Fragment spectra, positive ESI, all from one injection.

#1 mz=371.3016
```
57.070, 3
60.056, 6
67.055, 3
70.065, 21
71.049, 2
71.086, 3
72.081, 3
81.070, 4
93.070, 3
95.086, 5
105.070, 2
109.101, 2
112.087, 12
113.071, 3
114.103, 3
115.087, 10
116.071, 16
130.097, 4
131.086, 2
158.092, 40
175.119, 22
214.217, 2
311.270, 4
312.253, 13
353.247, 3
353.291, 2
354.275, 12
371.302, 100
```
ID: Level 2: C19H38N4O3 | [M+H]+ | C(CCCCCCCCCC)CC(=O)NC(CCCN=C(N)N)C(=O)O Chain, branch and double-bond positions are not determined. RT = 5.4 min.
Assigned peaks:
- m/z 371.302 precursor
- m/z 354.275 C19H36N3O3+ (loss of NH3)
- m/z 353.291 C19H37N4O2+ (loss of H2O)
- m/z 312.253 C18H34NO3+ (loss of CH5N3)
- m/z 311.270 C18H35N2O2+ (loss of CH4N2O)
- m/z 214.217 C13H28NO+
- m/z 175.119 C6H15N4O2+
- m/z 158.092 C6H12N3O2+
- m/z 131.086 C10H11+
- m/z 130.097 C5H12N3O+
- m/z 116.071 C5H10NO2+
- m/z 115.087 C5H11N2O+
- m/z 114.103 C5H12N3+
- m/z 113.071 C5H9N2O+
- m/z 112.087 C5H10N3+
- m/z 109.101 C8H13+
- m/z 105.070 C8H9+
- m/z 95.086 C7H11+
- m/z 93.070 C7H9+
- m/z 81.070 C6H9+
- m/z 72.081 C4H10N+
- m/z 71.086 C5H11+
- m/z 71.049 C4H7O+
- m/z 70.065 C4H8N+
- m/z 67.055 C5H7+
- m/z 57.070 C4H9+

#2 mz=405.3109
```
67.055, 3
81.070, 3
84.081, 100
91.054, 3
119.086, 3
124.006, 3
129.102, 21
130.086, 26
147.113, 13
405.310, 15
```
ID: C24H40N2O3, seen as [M+H]+: FA 18:4 amide of lysine. The chain is known only by its carbons and double bonds. Belongs to N-acyl amide. RT = 5.5 min.
Assigned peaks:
- m/z 405.310 precursor
- m/z 147.113 C6H15N2O2+
- m/z 130.086 C6H12NO2+
- m/z 129.102 C6H13N2O+
- m/z 119.086 C9H11+
- m/z 91.054 C7H7+
- m/z 84.081 C5H10N+
- m/z 81.070 C6H9+
- m/z 67.055 C5H7+

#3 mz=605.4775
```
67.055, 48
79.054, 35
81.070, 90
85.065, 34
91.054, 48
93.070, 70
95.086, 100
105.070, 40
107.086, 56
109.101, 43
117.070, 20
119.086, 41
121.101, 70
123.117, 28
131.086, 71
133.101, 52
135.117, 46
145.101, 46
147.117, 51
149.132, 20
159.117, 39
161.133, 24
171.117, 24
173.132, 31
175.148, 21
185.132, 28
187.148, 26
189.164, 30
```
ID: Ion formula probably C37H65O6+. Estimated probability 0.53. RT = 5.4 min.
Assigned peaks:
- m/z 189.164 C14H21+
- m/z 187.148 C14H19+
- m/z 185.132 C14H17+
- m/z 175.148 C13H19+
- m/z 173.132 C13H17+
- m/z 171.117 C13H15+
- m/z 161.133 C12H17+
- m/z 159.117 C12H15+
- m/z 149.132 C11H17+
- m/z 147.117 C11H15+
- m/z 145.101 C11H13+
- m/z 135.117 C10H15+
- m/z 133.101 C10H13+
- m/z 131.086 C10H11+
- m/z 123.117 C9H15+
- m/z 121.101 C9H13+
- m/z 119.086 C9H11+
- m/z 117.070 C9H9+
- m/z 109.101 C8H13+
- m/z 107.086 C8H11+
- m/z 105.070 C8H9+
- m/z 95.086 C7H11+
- m/z 93.070 C7H9+
- m/z 91.054 C7H7+
- m/z 85.065 C5H9O+
- m/z 81.070 C6H9+
- m/z 79.054 C6H7+
- m/z 67.055 C5H7+

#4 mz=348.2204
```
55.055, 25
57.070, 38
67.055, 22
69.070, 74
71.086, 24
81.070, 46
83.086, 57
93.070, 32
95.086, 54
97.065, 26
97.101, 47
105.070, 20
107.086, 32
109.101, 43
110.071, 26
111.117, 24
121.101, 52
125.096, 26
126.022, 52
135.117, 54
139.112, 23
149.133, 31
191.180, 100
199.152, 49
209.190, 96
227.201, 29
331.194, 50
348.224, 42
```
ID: Ion C17H34NO4S+, likely [M+H]+ of C17H33NO4S; structure open. Estimated probability 0.96. RT = 5.3 min.
Structure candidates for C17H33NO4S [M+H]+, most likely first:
- CCCCCCCCCCCC(CC(=O)O)SCC(N)C(=O)O (in silico), p=0.19
- not listed, p=0.81
Assigned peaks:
- m/z 331.194 C17H31O4S+ (loss of NH3)
- m/z 227.201 C14H27O2+
- m/z 209.190 C14H25O+
- m/z 199.152 C12H23S+
- m/z 191.180 C14H23+
- m/z 149.133 C11H17+
- m/z 139.112 C9H15O+
- m/z 135.117 C10H15+
- m/z 126.022 C2H8NO3S+
- m/z 125.096 C8H13O+
- m/z 121.101 C9H13+
- m/z 111.117 C8H15+
- m/z 109.101 C8H13+
- m/z 107.086 C8H11+
- m/z 105.070 C8H9+
- m/z 97.101 C7H13+
- m/z 97.065 C6H9O+
- m/z 95.086 C7H11+
- m/z 93.070 C7H9+
- m/z 83.086 C6H11+
- m/z 81.070 C6H9+
- m/z 71.086 C5H11+
- m/z 69.070 C5H9+
- m/z 67.055 C5H7+
- m/z 57.070 C4H9+
- m/z 55.055 C4H7+

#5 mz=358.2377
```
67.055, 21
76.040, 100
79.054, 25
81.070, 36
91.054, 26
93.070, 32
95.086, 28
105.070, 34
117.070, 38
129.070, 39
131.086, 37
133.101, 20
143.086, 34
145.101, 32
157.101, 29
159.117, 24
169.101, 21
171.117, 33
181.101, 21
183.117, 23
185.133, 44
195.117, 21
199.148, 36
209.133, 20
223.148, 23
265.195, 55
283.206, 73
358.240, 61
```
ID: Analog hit: FA 22:6 amide of glycine | [M+H]+ | delta -28.0313 | -C2H4. Likely C22H31NO3, observed as [M+H]+. Suggests C2H4 fewer (chain two carbons shorter). The formula is firmer than the structure. RT = 5.4 min.
Assigned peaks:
- m/z 358.240 precursor
- m/z 223.148 C17H19+
- m/z 209.133 C16H17+
- m/z 199.148 C15H19+
- m/z 195.117 C15H15+
- m/z 185.133 C14H17+
- m/z 183.117 C14H15+
- m/z 181.101 C14H13+
- m/z 171.117 C13H15+
- m/z 169.101 C13H13+
- m/z 159.117 C12H15+
- m/z 157.101 C12H13+
- m/z 145.101 C11H13+
- m/z 143.086 C11H11+
- m/z 133.101 C10H13+
- m/z 131.086 C10H11+
- m/z 129.070 C10H9+
- m/z 117.070 C9H9+
- m/z 105.070 C8H9+
- m/z 95.086 C7H11+
- m/z 93.070 C7H9+
- m/z 91.054 C7H7+
- m/z 81.070 C6H9+
- m/z 79.054 C6H7+
- m/z 76.040 C2H6NO2+
- m/z 67.055 C5H7+

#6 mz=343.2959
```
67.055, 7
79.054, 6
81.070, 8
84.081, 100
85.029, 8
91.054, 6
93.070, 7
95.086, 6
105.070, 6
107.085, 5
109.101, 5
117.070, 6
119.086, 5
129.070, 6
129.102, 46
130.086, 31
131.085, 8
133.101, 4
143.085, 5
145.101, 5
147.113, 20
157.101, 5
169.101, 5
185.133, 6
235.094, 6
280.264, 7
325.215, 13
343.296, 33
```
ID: C19H38N2O3, seen as [M+H]+. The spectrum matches Lys-C13:0, C(CCCCCCCCCC)CC(=O)NC(CCCCN)C(=O)O (MSI level 2). Chain isomers are possible. RT = 5.2 min.
Assigned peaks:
- m/z 343.296 precursor
- m/z 280.264 C18H34NO+ (loss of CH5NO2)
- m/z 185.133 C14H17+
- m/z 169.101 C13H13+
- m/z 157.101 C12H13+
- m/z 147.113 C6H15N2O2+
- m/z 145.101 C11H13+
- m/z 143.085 C11H11+
- m/z 133.101 C10H13+
- m/z 131.085 C10H11+
- m/z 130.086 C6H12NO2+
- m/z 129.102 C6H13N2O+
- m/z 129.070 C10H9+
- m/z 119.086 C9H11+
- m/z 117.070 C9H9+
- m/z 109.101 C8H13+
- m/z 107.085 C8H11+
- m/z 105.070 C8H9+
- m/z 95.086 C7H11+
- m/z 93.070 C7H9+
- m/z 91.054 C7H7+
- m/z 85.029 C4H5O2+
- m/z 84.081 C5H10N+
- m/z 81.070 C6H9+
- m/z 79.054 C6H7+
- m/z 67.055 C5H7+

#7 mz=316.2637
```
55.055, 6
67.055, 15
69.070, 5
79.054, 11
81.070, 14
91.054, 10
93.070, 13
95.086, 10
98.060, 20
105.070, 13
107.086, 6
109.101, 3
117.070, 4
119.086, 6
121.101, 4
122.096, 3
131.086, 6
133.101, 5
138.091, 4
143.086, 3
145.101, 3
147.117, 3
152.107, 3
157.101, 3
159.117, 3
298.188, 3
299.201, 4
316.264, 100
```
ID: Ion formula C21H34NO+; adduct and structure open. Estimated probability 0.96. RT = 5.5 min.
Assigned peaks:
- m/z 316.264 precursor
- m/z 159.117 C12H15+
- m/z 157.101 C12H13+
- m/z 152.107 C9H14NO+
- m/z 147.117 C11H15+
- m/z 145.101 C11H13+
- m/z 143.086 C11H11+
- m/z 138.091 C8H12NO+
- m/z 133.101 C10H13+
- m/z 131.086 C10H11+
- m/z 122.096 C8H12N+
- m/z 121.101 C9H13+
- m/z 119.086 C9H11+
- m/z 117.070 C9H9+
- m/z 109.101 C8H13+
- m/z 107.086 C8H11+
- m/z 105.070 C8H9+
- m/z 98.060 C5H8NO+
- m/z 95.086 C7H11+
- m/z 93.070 C7H9+
- m/z 91.054 C7H7+
- m/z 81.070 C6H9+
- m/z 79.054 C6H7+
- m/z 69.070 C5H9+
- m/z 67.055 C5H7+
- m/z 55.055 C4H7+

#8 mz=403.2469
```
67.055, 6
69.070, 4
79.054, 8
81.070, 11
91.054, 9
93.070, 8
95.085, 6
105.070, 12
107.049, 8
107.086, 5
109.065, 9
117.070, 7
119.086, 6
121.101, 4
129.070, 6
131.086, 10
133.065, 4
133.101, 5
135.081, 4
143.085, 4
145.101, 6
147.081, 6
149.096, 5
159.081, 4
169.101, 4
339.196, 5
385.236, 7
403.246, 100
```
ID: Tentative: Dehydrocholic acid (C24H34O5, [M+H]+), CC(CCC(=O)O)C1CCC2C3C(=O)CC4CC(=O)CCC4(C)C3CC(=O)C12C, or a close isomer. The isomer Gamabufotalin (CC12CCC(O)CC1CCC1C2C(O)CC2(C)C(c3ccc(=O)oc3)CCC12O) fits about as well. Compound class: Lipids and lipid-like molecules > Steroids and steroid derivatives. RT = 5.1 min.
Assigned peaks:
- m/z 403.246 precursor
- m/z 169.101 C13H13+
- m/z 145.101 C11H13+
- m/z 143.085 C11H11+
- m/z 135.081 C9H11O+
- m/z 133.101 C10H13+
- m/z 131.086 C10H11+
- m/z 129.070 C10H9+
- m/z 121.101 C9H13+
- m/z 119.086 C9H11+
- m/z 117.070 C9H9+
- m/z 109.065 C7H9O+
- m/z 107.086 C8H11+
- m/z 105.070 C8H9+
- m/z 95.085 C7H11+
- m/z 93.070 C7H9+
- m/z 91.054 C7H7+
- m/z 81.070 C6H9+
- m/z 79.054 C6H7+
- m/z 69.070 C5H9+
- m/z 67.055 C5H7+

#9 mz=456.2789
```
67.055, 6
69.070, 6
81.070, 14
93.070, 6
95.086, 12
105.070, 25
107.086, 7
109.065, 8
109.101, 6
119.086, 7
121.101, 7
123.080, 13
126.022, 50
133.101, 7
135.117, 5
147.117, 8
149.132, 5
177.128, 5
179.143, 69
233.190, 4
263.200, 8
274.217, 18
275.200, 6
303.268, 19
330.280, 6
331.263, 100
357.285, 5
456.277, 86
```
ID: Ion C24H42NO5S+, likely [M+H]+ of C24H41NO5S; structure open. Estimated probability 0.75. RT = 5.5 min.
Structure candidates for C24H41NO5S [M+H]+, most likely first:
- CCCCCc1oc(C=CCCCCCCCCC(=O)NCCS(=O)(=O)O)c(C)c1C (in silico), p=0.22
- not listed, p=0.78
Assigned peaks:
- m/z 456.277 precursor
- m/z 331.263 C22H35O2+
- m/z 330.280 C22H36NO+
- m/z 303.268 C21H35O+
- m/z 275.200 C18H27O2+
- m/z 274.217 C18H28NO+
- m/z 263.200 C17H27O2+
- m/z 233.190 C16H25O+
- m/z 179.143 C12H19O+
- m/z 177.128 C12H17O+
- m/z 149.132 C11H17+
- m/z 147.117 C11H15+
- m/z 135.117 C10H15+
- m/z 133.101 C10H13+
- m/z 126.022 C2H8NO3S+
- m/z 123.080 C8H11O+
- m/z 121.101 C9H13+
- m/z 119.086 C9H11+
- m/z 109.101 C8H13+
- m/z 109.065 C7H9O+
- m/z 107.086 C8H11+
- m/z 105.070 C8H9+
- m/z 95.086 C7H11+
- m/z 93.070 C7H9+
- m/z 81.070 C6H9+
- m/z 69.070 C5H9+
- m/z 67.055 C5H7+

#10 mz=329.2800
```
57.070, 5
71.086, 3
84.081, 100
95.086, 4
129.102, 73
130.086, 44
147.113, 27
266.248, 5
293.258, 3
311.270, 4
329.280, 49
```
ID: Lys-C12:0, C18H36N2O3, [M+H]+, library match (level 2). SMILES CCCCCCCCCCCC(=O)NC(CCCCN)C(=O)O Branching and double-bond position are not determined by this spectrum. Belongs to Organic acids and derivatives / Carboxylic acids and derivatives. RT = 4.9 min.
Assigned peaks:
- m/z 329.280 precursor
- m/z 311.270 C18H35N2O2+ (loss of H2O)
- m/z 293.258 C18H33N2O+ (loss of 2 H2O)
- m/z 266.248 C17H32NO+ (loss of CH5NO2)
- m/z 147.113 C6H15N2O2+
- m/z 130.086 C6H12NO2+
- m/z 129.102 C6H13N2O+
- m/z 95.086 C7H11+
- m/z 84.081 C5H10N+
- m/z 71.086 C5H11+
- m/z 57.070 C4H9+

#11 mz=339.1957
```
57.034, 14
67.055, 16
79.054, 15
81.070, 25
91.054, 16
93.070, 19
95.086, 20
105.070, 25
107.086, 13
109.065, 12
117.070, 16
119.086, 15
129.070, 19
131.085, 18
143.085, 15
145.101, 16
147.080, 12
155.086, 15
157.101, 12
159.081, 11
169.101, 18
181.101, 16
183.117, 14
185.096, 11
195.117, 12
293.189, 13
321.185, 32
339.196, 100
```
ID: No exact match. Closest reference: Iloprost, CC#CCC(C)C(O)C=CC1C(O)CC2CC(=CCCCC(=O)O)CC21 ([M+H-2H2O]+ 325.2162), shifted by +13.9793 (+O -H2). Ion formula C22H27O3+. The scaffold is a hypothesis. RT = 5.1 min.
Assigned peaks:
- m/z 339.196 precursor
- m/z 321.185 C22H25O2+ (loss of H2O)
- m/z 195.117 C15H15+
- m/z 185.096 C13H13O+
- m/z 183.117 C14H15+
- m/z 181.101 C14H13+
- m/z 169.101 C13H13+
- m/z 159.081 C11H11O+
- m/z 157.101 C12H13+
- m/z 155.086 C12H11+
- m/z 147.080 C10H11O+
- m/z 145.101 C11H13+
- m/z 143.085 C11H11+
- m/z 131.085 C10H11+
- m/z 129.070 C10H9+
- m/z 119.086 C9H11+
- m/z 117.070 C9H9+
- m/z 109.065 C7H9O+
- m/z 107.086 C8H11+
- m/z 105.070 C8H9+
- m/z 95.086 C7H11+
- m/z 93.070 C7H9+
- m/z 91.054 C7H7+
- m/z 81.070 C6H9+
- m/z 79.054 C6H7+
- m/z 67.055 C5H7+

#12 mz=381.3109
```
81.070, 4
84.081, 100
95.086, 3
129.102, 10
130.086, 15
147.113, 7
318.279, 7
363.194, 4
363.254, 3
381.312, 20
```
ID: Ion C22H41N2O3+, likely [M+H]+ of C22H40N2O3; structure open. Class: Carboxylic acids and derivatives. Estimated probability 0.92. RT = 5.5 min.
Assigned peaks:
- m/z 381.312 precursor
- m/z 318.279 C21H36NO+ (loss of CH5NO2)
- m/z 147.113 C6H15N2O2+
- m/z 130.086 C6H12NO2+
- m/z 129.102 C6H13N2O+
- m/z 84.081 C5H10N+

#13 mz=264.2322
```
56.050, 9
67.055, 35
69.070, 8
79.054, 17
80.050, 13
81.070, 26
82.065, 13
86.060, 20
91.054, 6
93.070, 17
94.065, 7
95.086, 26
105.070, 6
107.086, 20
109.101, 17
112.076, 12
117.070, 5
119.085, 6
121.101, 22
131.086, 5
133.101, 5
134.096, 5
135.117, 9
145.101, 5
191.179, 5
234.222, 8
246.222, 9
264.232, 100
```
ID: Ion formula C17H30NO+; adduct and structure open. Estimated probability 0.99. RT = 5.4 min.
Assigned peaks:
- m/z 264.232 precursor
- m/z 246.222 C17H28N+ (loss of H2O)
- m/z 234.222 C16H28N+ (loss of CH2O)
- m/z 191.179 C14H23+ (loss of C3H7NO)
- m/z 145.101 C11H13+
- m/z 135.117 C10H15+
- m/z 134.096 C9H12N+
- m/z 133.101 C10H13+
- m/z 131.086 C10H11+
- m/z 121.101 C9H13+
- m/z 119.085 C9H11+
- m/z 117.070 C9H9+
- m/z 112.076 C6H10NO+
- m/z 109.101 C8H13+
- m/z 107.086 C8H11+
- m/z 105.070 C8H9+
- m/z 95.086 C7H11+
- m/z 94.065 C6H8N+
- m/z 93.070 C7H9+
- m/z 91.054 C7H7+
- m/z 86.060 C4H8NO+
- m/z 82.065 C5H8N+
- m/z 81.070 C6H9+
- m/z 80.050 C5H6N+
- m/z 79.054 C6H7+
- m/z 69.070 C5H9+
- m/z 67.055 C5H7+
- m/z 56.050 C3H6N+

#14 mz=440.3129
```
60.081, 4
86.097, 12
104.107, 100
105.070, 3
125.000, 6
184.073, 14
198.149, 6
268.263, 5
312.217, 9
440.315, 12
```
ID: Ion C21H47NO6P+, likely [M+H]+ of C21H46NO6P; structure open. Class: Glycerophospholipids. Estimated probability 0.96. RT = 5.5 min.
Assigned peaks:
- m/z 440.315 precursor
- m/z 268.263 C17H34NO+
- m/z 198.149 C11H20NO2+
- m/z 184.073 C5H15NO4P+
- m/z 125.000 C2H6O4P+
- m/z 104.107 C5H14NO+
- m/z 86.097 C5H12N+

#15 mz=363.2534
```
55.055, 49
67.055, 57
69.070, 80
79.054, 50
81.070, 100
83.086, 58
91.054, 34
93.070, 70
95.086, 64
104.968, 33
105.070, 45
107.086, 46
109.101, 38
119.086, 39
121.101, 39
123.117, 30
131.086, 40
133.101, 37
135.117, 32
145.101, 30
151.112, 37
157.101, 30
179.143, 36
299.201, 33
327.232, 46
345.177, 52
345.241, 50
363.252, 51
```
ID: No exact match. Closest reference: FA 18:2;O3 ([M+H-2H2O]+ 293.2111), shifted by +70.0419 (+C4H6O). That gives C22H35O4+. The link is tentative. RT = 5.1 min.
Assigned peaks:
- m/z 363.252 precursor
- m/z 327.232 C22H31O2+ (loss of 2 H2O)
- m/z 179.143 C12H19O+
- m/z 151.112 C10H15O+
- m/z 145.101 C11H13+
- m/z 135.117 C10H15+
- m/z 133.101 C10H13+
- m/z 131.086 C10H11+
- m/z 123.117 C9H15+
- m/z 121.101 C9H13+
- m/z 119.086 C9H11+
- m/z 109.101 C8H13+
- m/z 107.086 C8H11+
- m/z 105.070 C8H9+
- m/z 95.086 C7H11+
- m/z 93.070 C7H9+
- m/z 91.054 C7H7+
- m/z 83.086 C6H11+
- m/z 81.070 C6H9+
- m/z 79.054 C6H7+
- m/z 69.070 C5H9+
- m/z 67.055 C5H7+
- m/z 55.055 C4H7+

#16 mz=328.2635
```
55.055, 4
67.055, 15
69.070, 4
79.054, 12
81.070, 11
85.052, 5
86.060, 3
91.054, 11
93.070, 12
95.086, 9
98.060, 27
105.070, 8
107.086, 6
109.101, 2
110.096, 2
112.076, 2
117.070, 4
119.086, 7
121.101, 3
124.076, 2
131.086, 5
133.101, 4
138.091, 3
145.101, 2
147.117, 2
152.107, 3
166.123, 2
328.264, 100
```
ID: Ion formula probably C22H34NO+. Estimated probability 0.52. RT = 5.4 min.
Assigned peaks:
- m/z 328.264 precursor
- m/z 166.123 C10H16NO+
- m/z 152.107 C9H14NO+
- m/z 147.117 C11H15+
- m/z 145.101 C11H13+
- m/z 138.091 C8H12NO+
- m/z 133.101 C10H13+
- m/z 131.086 C10H11+
- m/z 124.076 C7H10NO+
- m/z 121.101 C9H13+
- m/z 119.086 C9H11+
- m/z 117.070 C9H9+
- m/z 112.076 C6H10NO+
- m/z 110.096 C7H12N+
- m/z 109.101 C8H13+
- m/z 107.086 C8H11+
- m/z 105.070 C8H9+
- m/z 98.060 C5H8NO+
- m/z 95.086 C7H11+
- m/z 93.070 C7H9+
- m/z 91.054 C7H7+
- m/z 86.060 C4H8NO+
- m/z 81.070 C6H9+
- m/z 79.054 C6H7+
- m/z 69.070 C5H9+
- m/z 67.055 C5H7+
- m/z 55.055 C4H7+

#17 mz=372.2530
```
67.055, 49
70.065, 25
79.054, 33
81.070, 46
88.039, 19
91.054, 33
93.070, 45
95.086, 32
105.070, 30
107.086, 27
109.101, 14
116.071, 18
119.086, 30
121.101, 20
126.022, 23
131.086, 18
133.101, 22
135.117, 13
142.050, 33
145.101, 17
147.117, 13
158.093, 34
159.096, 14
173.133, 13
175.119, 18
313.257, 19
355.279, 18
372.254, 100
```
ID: Ion formula probably C23H34NO3+. Estimated probability 0.80. RT = 5.4 min.
Assigned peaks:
- m/z 372.254 precursor
- m/z 173.133 C13H17+
- m/z 147.117 C11H15+
- m/z 145.101 C11H13+
- m/z 142.050 C6H8NO3+
- m/z 135.117 C10H15+
- m/z 133.101 C10H13+
- m/z 131.086 C10H11+
- m/z 121.101 C9H13+
- m/z 119.086 C9H11+
- m/z 116.071 C5H10NO2+
- m/z 109.101 C8H13+
- m/z 107.086 C8H11+
- m/z 105.070 C8H9+
- m/z 95.086 C7H11+
- m/z 93.070 C7H9+
- m/z 91.054 C7H7+
- m/z 88.039 C3H6NO2+
- m/z 81.070 C6H9+
- m/z 79.054 C6H7+
- m/z 70.065 C4H8N+
- m/z 67.055 C5H7+

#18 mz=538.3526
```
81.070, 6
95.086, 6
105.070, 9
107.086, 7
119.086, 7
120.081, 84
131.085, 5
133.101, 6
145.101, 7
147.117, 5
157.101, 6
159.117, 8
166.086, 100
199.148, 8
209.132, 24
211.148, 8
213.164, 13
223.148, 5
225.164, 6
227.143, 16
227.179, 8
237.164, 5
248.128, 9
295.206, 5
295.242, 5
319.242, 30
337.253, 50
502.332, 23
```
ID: Ion formula C33H48NO5+; adduct and structure open. Class: Steroids and steroid derivatives. Estimated probability 1.00. RT = 5.3 min.
Structure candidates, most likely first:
- Phe-CA, CC(CCC(=O)NC(Cc1ccccc1)C(=O)O)C1CCC2C3C(O)CC4CC(O)CCC4(C)C3CC(O)C12C as [M+H-H2O]+, p=0.30
- 7-oxophenylalaninolithocholic acid, CC(CCC(=O)NC(Cc1ccccc1)C(=O)O)C1CCC2C3C(=O)CC4CC(O)CCC4(C)C3CCC12C as [M+H]+, p=0.07
- CC(CCC(=O)NC(Cc1ccccc1)C(=O)O)C1CCC2=C3CCC4CC(O)CCC4(C)C3CC(O)C21C as [M+H]+ (in silico), p=0.04
- not listed, p=0.59
Assigned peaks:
- m/z 502.332 C33H44NO3+ (loss of 2 H2O)
- m/z 337.253 C24H33O+
- m/z 319.242 C24H31+
- m/z 295.242 C22H31+
- m/z 295.206 C21H27O+
- m/z 248.128 C14H18NO3+
- m/z 237.164 C18H21+
- m/z 227.179 C17H23+
- m/z 227.143 C16H19O+
- m/z 225.164 C17H21+
- m/z 223.148 C17H19+
- m/z 213.164 C16H21+
- m/z 211.148 C16H19+
- m/z 209.132 C16H17+
- m/z 199.148 C15H19+
- m/z 166.086 C9H12NO2+
- m/z 159.117 C12H15+
- m/z 157.101 C12H13+
- m/z 147.117 C11H15+
- m/z 145.101 C11H13+
- m/z 133.101 C10H13+
- m/z 131.085 C10H11+
- m/z 120.081 C8H10N+
- m/z 119.086 C9H11+
- m/z 107.086 C8H11+
- m/z 105.070 C8H9+
- m/z 95.086 C7H11+
- m/z 81.070 C6H9+

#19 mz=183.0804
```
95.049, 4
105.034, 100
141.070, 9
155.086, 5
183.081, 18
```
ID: Ion formula C13H11O+; adduct and structure open. Class: Benzene and substituted derivatives. Estimated probability 1.00. RT = 5.4 min.
Assigned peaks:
- m/z 183.081 precursor
- m/z 155.086 C12H11+ (loss of CO)
- m/z 141.070 C11H9+ (loss of C2H2O)
- m/z 105.034 C7H5O+ (loss of C6H6)

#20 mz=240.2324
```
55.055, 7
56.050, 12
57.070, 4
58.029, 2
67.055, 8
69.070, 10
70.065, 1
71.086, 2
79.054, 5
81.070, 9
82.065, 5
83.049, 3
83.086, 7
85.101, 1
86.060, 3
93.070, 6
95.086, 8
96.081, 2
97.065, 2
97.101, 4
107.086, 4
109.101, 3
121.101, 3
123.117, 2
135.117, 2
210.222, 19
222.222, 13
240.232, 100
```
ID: Ion formula C15H30NO+; adduct and structure open. May be an in-source fragment. Estimated probability 1.00. RT = 5.0 min.
Assigned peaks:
- m/z 240.232 precursor
- m/z 222.222 C15H28N+ (loss of H2O)
- m/z 210.222 C14H28N+ (loss of CH2O)
- m/z 123.117 C9H15+
- m/z 121.101 C9H13+
- m/z 109.101 C8H13+
- m/z 107.086 C8H11+
- m/z 97.101 C7H13+
- m/z 97.065 C6H9O+
- m/z 96.081 C6H10N+
- m/z 95.086 C7H11+
- m/z 93.070 C7H9+
- m/z 86.060 C4H8NO+
- m/z 85.101 C6H13+
- m/z 83.086 C6H11+
- m/z 83.049 C5H7O+
- m/z 82.065 C5H8N+
- m/z 81.070 C6H9+
- m/z 79.054 C6H7+
- m/z 71.086 C5H11+
- m/z 70.065 C4H8N+
- m/z 69.070 C5H9+
- m/z 67.055 C5H7+
- m/z 58.029 C2H4NO+
- m/z 57.070 C4H9+
- m/z 56.050 C3H6N+
- m/z 55.055 C4H7+

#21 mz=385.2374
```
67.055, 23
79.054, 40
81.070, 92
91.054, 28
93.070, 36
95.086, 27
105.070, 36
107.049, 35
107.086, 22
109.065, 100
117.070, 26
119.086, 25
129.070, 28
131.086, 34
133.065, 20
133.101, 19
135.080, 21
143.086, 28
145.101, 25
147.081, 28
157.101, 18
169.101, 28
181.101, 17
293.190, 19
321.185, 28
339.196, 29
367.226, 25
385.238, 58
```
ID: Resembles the [M+H]+ spectrum of Bufarenogin (CC12CCC(O)CC1CCC1C2C(=O)C(O)C2(C)C(c3ccc(=O)oc3)CCC12O, m/z 417.2272); the precursor differs by -O2. Likely C24H32O4, observed as [M+H]+. The scaffold is a hypothesis. RT = 5.2 min.
Assigned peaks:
- m/z 385.238 precursor
- m/z 367.226 C24H31O3+ (loss of H2O)
- m/z 169.101 C13H13+
- m/z 157.101 C12H13+
- m/z 147.081 C10H11O+
- m/z 145.101 C11H13+
- m/z 143.086 C11H11+
- m/z 133.101 C10H13+
- m/z 133.065 C9H9O+
- m/z 131.086 C10H11+
- m/z 129.070 C10H9+
- m/z 119.086 C9H11+
- m/z 117.070 C9H9+
- m/z 109.065 C7H9O+
- m/z 107.086 C8H11+
- m/z 107.049 C7H7O+
- m/z 105.070 C8H9+
- m/z 95.086 C7H11+
- m/z 93.070 C7H9+
- m/z 91.054 C7H7+
- m/z 81.070 C6H9+
- m/z 79.054 C6H7+
- m/z 67.055 C5H7+

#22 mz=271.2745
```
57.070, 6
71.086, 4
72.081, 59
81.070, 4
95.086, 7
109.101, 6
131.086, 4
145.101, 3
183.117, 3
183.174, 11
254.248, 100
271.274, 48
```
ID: Ion C16H35N2O+, likely [M+H]+ of C16H34N2O; structure open. Class: Fatty Acyls. Estimated probability 0.97. RT = 5.0 min.
Structure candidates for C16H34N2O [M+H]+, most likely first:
- putrescine-C12:0, CCCCCCCCCCCC(=O)NCCCCN, p=0.30
- not listed, p=0.70
Assigned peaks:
- m/z 271.274 precursor
- m/z 254.248 C16H32NO+ (loss of NH3)
- m/z 183.174 C12H23O+ (loss of C4H12N2)
- m/z 109.101 C8H13+
- m/z 95.086 C7H11+
- m/z 72.081 C4H10N+
- m/z 57.070 C4H9+

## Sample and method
Source given for the study: environmental samples
Instrument: Q Exactive
Preparation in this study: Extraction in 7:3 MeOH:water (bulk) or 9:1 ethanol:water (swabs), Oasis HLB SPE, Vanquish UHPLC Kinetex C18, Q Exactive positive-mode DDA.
This injection: method: C18 reversed-phase, positive mode, Q Exactive DDA
Project: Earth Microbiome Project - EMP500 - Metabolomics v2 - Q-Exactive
